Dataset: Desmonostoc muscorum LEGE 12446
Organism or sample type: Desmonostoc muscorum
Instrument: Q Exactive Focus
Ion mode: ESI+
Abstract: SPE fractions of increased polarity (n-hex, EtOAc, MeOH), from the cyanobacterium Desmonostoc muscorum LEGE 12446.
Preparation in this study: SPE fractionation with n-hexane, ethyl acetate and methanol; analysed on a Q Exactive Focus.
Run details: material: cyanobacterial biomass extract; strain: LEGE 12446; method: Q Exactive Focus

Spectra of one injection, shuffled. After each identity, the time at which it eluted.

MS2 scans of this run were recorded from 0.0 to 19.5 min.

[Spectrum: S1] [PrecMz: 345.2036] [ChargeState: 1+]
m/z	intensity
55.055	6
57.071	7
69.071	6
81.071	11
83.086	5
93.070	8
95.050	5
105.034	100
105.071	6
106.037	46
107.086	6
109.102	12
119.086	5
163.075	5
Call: The ion is C19H30NaO4+. Another ion of the same compound would help confirm this. (p = 0.98). Elutes at 9.73 min.

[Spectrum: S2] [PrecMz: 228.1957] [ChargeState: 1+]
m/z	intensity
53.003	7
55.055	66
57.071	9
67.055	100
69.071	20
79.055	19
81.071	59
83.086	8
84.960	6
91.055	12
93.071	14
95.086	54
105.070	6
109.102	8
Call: Peaks explained: 67.055 C5H7+, 55.055 C4H7+. The ion is C13H26NO2+. (p = 1.00). Elutes at 7.56 min.

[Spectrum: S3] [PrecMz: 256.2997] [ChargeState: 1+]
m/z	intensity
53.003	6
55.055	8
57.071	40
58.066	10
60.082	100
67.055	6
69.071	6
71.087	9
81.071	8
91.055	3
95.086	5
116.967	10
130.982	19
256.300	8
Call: The ion is C17H38N+. (p = 1.00). Elutes at 7.92 min.

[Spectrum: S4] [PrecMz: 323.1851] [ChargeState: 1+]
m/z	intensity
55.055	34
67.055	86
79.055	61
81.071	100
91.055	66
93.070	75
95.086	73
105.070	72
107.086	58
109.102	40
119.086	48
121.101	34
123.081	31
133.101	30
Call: Fragments: 81.071 C6H9+, 67.055 C5H7+. The ion is C18H27O5+. (p = 0.98). Elutes at 7.59 min.
Possible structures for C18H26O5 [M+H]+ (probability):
  C=C(C)C(=O)OC1CC2OC1CC2CCCCC1COC(=O)C1, p=0.08
  C=C(C)C(=O)OC1CC2CC(CCCCC3COC(=O)C3)C1O2, p=0.04
  not listed, p=0.88

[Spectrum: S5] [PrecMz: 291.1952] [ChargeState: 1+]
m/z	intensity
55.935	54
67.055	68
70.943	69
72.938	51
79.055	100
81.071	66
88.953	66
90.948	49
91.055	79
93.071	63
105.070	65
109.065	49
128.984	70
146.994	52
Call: Fragment formulas: 91.055 C7H7+, 81.071 C6H9+, 79.055 C6H7+, 67.055 C5H7+. The ion is C18H27O3+. (p = 1.00). Elutes at 8.98 min.
Possible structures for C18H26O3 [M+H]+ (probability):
  oxabolone, CC12CCC3C4CCC(=O)C(O)=C4CCC3C1CCC2O, p=0.11
  not listed, p=0.89

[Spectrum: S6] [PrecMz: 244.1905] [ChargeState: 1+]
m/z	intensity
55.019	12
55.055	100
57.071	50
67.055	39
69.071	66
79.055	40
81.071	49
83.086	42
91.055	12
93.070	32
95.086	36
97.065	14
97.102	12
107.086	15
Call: Fragments: 69.071 C5H9+, 57.071 C4H9+, 55.055 C4H7+. The ion is C13H26NO3+. (p = 1.00). Elutes at 7.44 min.

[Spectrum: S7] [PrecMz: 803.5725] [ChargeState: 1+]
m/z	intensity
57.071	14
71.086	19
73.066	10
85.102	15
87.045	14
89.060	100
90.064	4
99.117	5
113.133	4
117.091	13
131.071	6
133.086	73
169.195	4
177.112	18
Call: Assigned ions: 133.086 C6H13O3+, 89.060 C4H9O2+. The ion is C40H83O15+. Class: Organooxygen compounds. (p = 0.92). Elutes at 10.01 min.

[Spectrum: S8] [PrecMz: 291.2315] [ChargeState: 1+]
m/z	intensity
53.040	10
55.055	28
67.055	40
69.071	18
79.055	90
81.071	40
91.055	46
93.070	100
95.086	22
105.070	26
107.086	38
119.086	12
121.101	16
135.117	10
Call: Peaks explained: 107.086 C8H11+, 93.070 C7H9+, 91.055 C7H7+, 81.071 C6H9+, 79.055 C6H7+, 67.055 C5H7+. The ion is C19H31O2+. Class: Fatty Acyls. (p = 1.00). Elutes at 10.55 min.

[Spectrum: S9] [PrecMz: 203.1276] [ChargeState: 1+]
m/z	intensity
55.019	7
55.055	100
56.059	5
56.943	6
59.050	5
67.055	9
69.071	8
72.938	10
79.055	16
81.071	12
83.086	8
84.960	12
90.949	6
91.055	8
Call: Likely formula C10H18O4 ([M+H]+, ion C10H19O4+). (p = 0.95). Elutes at 6.71 min.
Possible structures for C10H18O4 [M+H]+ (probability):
  COC(=O)CCCCCCCC(=O)O, p=0.49
  not listed, p=0.51

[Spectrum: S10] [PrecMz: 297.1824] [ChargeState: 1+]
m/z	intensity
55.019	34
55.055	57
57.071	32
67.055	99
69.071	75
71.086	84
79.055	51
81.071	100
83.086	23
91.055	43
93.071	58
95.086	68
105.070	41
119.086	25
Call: The ion is C18H26NaO2+. Another ion of the same compound would help confirm this. (p = 0.95). Elutes at 9.72 min.

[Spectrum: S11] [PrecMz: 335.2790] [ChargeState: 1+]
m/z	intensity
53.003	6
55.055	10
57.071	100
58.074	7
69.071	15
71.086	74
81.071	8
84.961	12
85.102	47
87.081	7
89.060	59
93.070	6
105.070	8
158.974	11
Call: Peaks explained: 105.070 C8H9+, 85.102 C6H13+, 71.086 C5H11+, 69.071 C5H9+, 57.071 C4H9+, 55.055 C4H7+. Likely formula C18H38O5 ([M+H]+, ion C18H39O5+). Class: Organooxygen compounds. (p = 0.93). Elutes at 9.47 min.
Possible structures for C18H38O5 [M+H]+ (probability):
  2-[2-[2-(2-decoxyethoxy)ethoxy]ethoxy]ethanol, CCCCCCCCCCOCCOCCOCCOCCO, p=0.46
  2-[2-[2-[2-(3-methylnonoxy)ethoxy]ethoxy]ethoxy]ethanol, CCCCCCC(C)CCOCCOCCOCCOCCO, p=0.06
  not listed, p=0.48

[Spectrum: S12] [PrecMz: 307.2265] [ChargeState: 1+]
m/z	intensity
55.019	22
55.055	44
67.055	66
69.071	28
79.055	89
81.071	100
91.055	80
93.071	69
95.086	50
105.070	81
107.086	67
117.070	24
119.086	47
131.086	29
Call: Assigned ions: 81.071 C6H9+, 79.055 C6H7+. The ion is C19H31O3+. (p = 1.00). Elutes at 9.51 min.

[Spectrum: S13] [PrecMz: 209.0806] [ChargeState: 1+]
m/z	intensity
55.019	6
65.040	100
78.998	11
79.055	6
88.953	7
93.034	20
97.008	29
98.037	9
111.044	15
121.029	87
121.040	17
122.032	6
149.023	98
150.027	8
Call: Fragments: 149.023 C8H5O3+, 121.029 C7H5O2+, 65.040 C5H5+. Likely formula C11H12O4 ([M+H]+, ion C11H13O4+). Class: Benzene and substituted derivatives. (p = 0.97). Elutes at 10.09 min.

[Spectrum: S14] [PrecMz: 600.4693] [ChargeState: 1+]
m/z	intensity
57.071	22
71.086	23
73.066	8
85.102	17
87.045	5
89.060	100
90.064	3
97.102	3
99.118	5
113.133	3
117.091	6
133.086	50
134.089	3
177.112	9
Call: Fragment formulas: 133.086 C6H13O3+, 89.060 C4H9O2+. Polidocanol, C30H62O10, [M+NH4]+, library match (level 2). SMILES CCCCCCCCCCCCOCCOCCOCCOCCOCCOCCOCCOCCOCCO Branching and double-bond position are not determined by this spectrum. (Organooxygen compounds). Elutes at 10.30 min.

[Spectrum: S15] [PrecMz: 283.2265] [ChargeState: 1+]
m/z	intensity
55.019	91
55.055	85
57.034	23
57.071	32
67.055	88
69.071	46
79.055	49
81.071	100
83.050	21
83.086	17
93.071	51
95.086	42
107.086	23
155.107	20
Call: Peaks explained: 93.071 C7H9+, 81.071 C6H9+, 79.055 C6H7+, 67.055 C5H7+, 55.055 C4H7+, 55.019 C3H3O+. The ion is C17H31O3+. (p = 1.00). Elutes at 10.73 min.

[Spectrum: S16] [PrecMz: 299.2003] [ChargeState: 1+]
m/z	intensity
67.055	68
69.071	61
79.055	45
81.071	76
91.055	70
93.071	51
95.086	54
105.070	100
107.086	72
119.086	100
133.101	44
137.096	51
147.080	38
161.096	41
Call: Fragment formulas: 119.086 C9H11+, 105.070 C8H9+, 81.071 C6H9+. The ion is C20H27O2+. (p = 1.00). Elutes at 8.71 min.

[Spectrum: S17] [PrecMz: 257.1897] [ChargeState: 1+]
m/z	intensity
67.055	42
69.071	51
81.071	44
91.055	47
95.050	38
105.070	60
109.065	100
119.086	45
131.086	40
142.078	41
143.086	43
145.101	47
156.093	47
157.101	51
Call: The ion is C18H25O+. Another ion of the same compound would help confirm this. (p = 0.98). Elutes at 9.74 min.

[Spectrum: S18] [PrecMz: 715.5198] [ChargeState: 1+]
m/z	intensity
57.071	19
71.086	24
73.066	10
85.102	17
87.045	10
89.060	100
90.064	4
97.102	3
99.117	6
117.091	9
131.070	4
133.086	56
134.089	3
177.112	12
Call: Fragments: 177.112 C8H17O4+, 133.086 C6H13O3+, 89.060 C4H9O2+, 85.102 C6H13+, 71.086 C5H11+, 57.071 C4H9+. The ion is C36H75O13+. Class: Organooxygen compounds. (p = 0.97). Elutes at 10.11 min.

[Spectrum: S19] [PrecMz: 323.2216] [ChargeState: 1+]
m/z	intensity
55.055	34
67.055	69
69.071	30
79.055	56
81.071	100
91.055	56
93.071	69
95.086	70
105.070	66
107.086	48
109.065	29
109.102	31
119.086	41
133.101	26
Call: Peaks explained: 95.086 C7H11+, 93.071 C7H9+, 81.071 C6H9+, 67.055 C5H7+. The ion is C19H31O4+. (p = 1.00). Elutes at 7.52 min.

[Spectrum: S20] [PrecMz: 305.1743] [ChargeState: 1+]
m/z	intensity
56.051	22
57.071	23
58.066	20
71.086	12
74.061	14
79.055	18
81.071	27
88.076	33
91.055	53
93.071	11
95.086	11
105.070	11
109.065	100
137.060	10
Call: Peaks explained: 109.065 C7H9O+, 91.055 C7H7+, 81.071 C6H9+. The ion is C18H25O4+. (p = 0.95). Elutes at 7.85 min.

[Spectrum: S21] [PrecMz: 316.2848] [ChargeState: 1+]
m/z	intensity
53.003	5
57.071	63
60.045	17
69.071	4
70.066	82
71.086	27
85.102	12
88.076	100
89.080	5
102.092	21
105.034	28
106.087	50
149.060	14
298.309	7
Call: Fragment formulas: 106.087 C4H12NO2+, 88.076 C4H10NO+, 70.066 C4H8N+, 57.071 C4H9+. The ion is C18H38NO3+. (p = 1.00). Elutes at 8.48 min.
Possible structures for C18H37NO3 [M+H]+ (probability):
  N,N-bis(2-hydroxyethyl)tetradecanamide, CCCCCCCCCCCCCC(=O)N(CCO)CCO, p=0.24
  not listed, p=0.76

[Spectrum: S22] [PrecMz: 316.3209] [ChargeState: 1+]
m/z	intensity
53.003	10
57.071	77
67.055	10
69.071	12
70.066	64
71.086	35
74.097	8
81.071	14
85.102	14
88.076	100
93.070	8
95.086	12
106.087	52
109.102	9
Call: Peaks explained: 95.086 C7H11+, 85.102 C6H13+, 81.071 C6H9+, 71.086 C5H11+, 69.071 C5H9+, 57.071 C4H9+. The ion is C19H42NO2+. (p = 1.00). Elutes at 7.45 min.

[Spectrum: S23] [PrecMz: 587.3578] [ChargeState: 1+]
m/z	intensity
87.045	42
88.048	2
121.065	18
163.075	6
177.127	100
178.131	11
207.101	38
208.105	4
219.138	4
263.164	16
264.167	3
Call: Fragment formulas: 121.065 C8H9O+, 87.045 C4H7O2+. [M+H]+ of C34H50O8; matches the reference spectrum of Cc1cc(CCC(=O)OCCOCCOCCOC(=O)CCc2cc(C)c(O)c(C(C)(C)C)c2)cc(C(C)(C)C)c1O. Elutes at 10.56 min.

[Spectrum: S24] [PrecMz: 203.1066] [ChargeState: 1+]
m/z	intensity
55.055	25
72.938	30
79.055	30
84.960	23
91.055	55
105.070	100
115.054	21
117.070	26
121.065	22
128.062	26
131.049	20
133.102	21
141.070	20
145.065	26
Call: Fragments: 145.065 C10H9O+, 105.070 C8H9+, 91.055 C7H7+, 79.055 C6H7+. The ion is C13H15O2+. (p = 1.00). Elutes at 9.19 min.

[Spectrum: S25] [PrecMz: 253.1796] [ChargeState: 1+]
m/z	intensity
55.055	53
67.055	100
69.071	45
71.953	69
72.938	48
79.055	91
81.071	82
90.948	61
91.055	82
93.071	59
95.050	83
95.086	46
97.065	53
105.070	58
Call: Peaks explained: 79.055 C6H7+, 67.055 C5H7+. Likely formula C15H24O3 ([M+H]+, ion C15H25O3+). (p = 0.91). Elutes at 8.74 min.

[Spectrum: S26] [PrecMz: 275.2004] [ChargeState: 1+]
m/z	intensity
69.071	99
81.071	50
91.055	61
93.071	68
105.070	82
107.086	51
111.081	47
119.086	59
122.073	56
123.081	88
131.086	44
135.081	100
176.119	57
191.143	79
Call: Assigned ions: 135.081 C9H11O+, 69.071 C5H9+. The ion is C18H27O2+. (p = 1.00). Elutes at 9.67 min.

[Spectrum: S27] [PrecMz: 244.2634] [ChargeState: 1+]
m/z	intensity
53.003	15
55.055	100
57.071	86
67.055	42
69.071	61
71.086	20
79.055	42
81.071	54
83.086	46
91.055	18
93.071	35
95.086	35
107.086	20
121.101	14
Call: Assigned ions: 81.071 C6H9+, 69.071 C5H9+, 57.071 C4H9+, 55.055 C4H7+. Likely formula C15H30O ([M+NH4]+, ion C15H34NO+). (p = 0.93). Elutes at 7.49 min.

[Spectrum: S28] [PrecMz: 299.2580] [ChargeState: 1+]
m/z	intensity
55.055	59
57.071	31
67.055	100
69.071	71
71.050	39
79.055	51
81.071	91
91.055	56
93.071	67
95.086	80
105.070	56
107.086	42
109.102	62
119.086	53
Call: Assigned ions: 109.102 C8H13+, 95.086 C7H11+, 93.071 C7H9+, 81.071 C6H9+, 69.071 C5H9+, 67.055 C5H7+. The ion is C18H35O3+. (p = 1.00). Elutes at 9.13 min.

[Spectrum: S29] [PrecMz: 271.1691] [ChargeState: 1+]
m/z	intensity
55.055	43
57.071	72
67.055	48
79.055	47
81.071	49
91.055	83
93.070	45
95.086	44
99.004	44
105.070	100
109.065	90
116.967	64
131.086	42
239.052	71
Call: Main product ions: 109.065 C7H9O+, 105.070 C8H9+, 91.055 C7H7+. The ion is C18H23O2+. (p = 0.91). Elutes at 8.21 min.
